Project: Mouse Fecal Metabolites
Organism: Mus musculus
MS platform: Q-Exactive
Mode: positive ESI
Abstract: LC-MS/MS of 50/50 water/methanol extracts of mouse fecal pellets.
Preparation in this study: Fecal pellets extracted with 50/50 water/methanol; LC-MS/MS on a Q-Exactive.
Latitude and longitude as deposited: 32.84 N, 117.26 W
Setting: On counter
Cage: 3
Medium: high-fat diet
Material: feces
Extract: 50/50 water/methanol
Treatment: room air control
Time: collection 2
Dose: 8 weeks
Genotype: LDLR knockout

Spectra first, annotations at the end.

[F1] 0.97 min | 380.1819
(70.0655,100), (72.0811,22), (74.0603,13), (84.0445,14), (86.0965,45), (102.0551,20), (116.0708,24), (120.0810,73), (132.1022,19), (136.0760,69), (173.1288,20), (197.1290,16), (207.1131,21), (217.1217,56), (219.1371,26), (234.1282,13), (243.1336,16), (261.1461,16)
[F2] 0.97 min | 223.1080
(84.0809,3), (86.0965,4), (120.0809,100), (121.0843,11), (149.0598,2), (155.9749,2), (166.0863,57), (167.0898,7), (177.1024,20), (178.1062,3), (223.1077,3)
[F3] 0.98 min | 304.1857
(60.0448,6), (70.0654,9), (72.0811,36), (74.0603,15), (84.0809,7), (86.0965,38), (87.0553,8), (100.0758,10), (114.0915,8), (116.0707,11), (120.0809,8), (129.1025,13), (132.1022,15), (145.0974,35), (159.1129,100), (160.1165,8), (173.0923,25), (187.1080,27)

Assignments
F1 (380.1819): Ion C18H26N3O6+, likely [M+H]+ of C18H25N3O6; structure open.
Fragment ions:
- m/z 261.1461 C11H21N2O5+
- m/z 243.1336 C11H19N2O4+
- m/z 234.1282 C17H16N+
- m/z 219.1371 C14H19O2+
- m/z 217.1217 C14H17O2+
- m/z 207.1131 C11H15N2O2+
- m/z 197.1290 C10H17N2O2+
- m/z 173.1288 C8H17N2O2+
- m/z 136.0760 C8H10NO+
- m/z 132.1022 C6H14NO2+
- m/z 120.0810 C8H10N+
- m/z 116.0708 C5H10NO2+
- m/z 102.0551 C4H8NO2+
- m/z 86.0965 C5H12N+
- m/z 84.0445 C4H6NO+
- m/z 74.0603 C3H8NO+
- m/z 72.0811 C4H10N+
- m/z 70.0655 C4H8N+
Possible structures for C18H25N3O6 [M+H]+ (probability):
- Tyr-Thr-Pro, CC(O)C(NC(=O)C(N)Cc1ccc(O)cc1)C(=O)N1CCCC1C(=O)O 0.16
- Thr-Tyr-Pro, CC(O)C(N)C(=O)NC(Cc1ccc(O)cc1)C(=O)N1CCCC1C(=O)O 0.06
- something else 0.78
F2 (223.1080): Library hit: Glycyl-L-phenylalanine; C11H14N2O3; [M+H]+; NCC(=O)NC(Cc1ccccc1)C(=O)O. Class: Organic acids and derivatives > Carboxylic acids and derivatives.
Fragment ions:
- m/z 223.1077 precursor
- m/z 177.1024 C10H13N2O+ (CH2O2 lost)
- m/z 166.0863 C9H12NO2+ from *NC(Cc1ccccc1)C(=O)O
- m/z 149.0598 C9H9O2+ from *C(Cc1ccccc1)C(=O)O
- m/z 120.0809 C8H10N+ phenylalanine immonium
F3 (304.1857): Ion C13H26N3O5+, likely [M+H]+ of C13H25N3O5; structure open.
Fragment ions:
- m/z 187.1080 C8H15N2O3+
- m/z 173.0923 C7H13N2O3+
- m/z 159.1129 C7H15N2O2+
- m/z 145.0974 C6H13N2O2+
- m/z 132.1022 C6H14NO2+
- m/z 129.1025 C6H13N2O+
- m/z 120.0809 C8H10N+
- m/z 116.0707 C5H10NO2+
- m/z 114.0915 C6H12NO+
- m/z 100.0758 C5H10NO+
- m/z 87.0553 C3H7N2O+
- m/z 86.0965 C5H12N+
- m/z 84.0809 C5H10N+
- m/z 74.0603 C3H8NO+
- m/z 72.0811 C4H10N+
- m/z 70.0654 C4H8N+
- m/z 60.0448 C2H6NO+
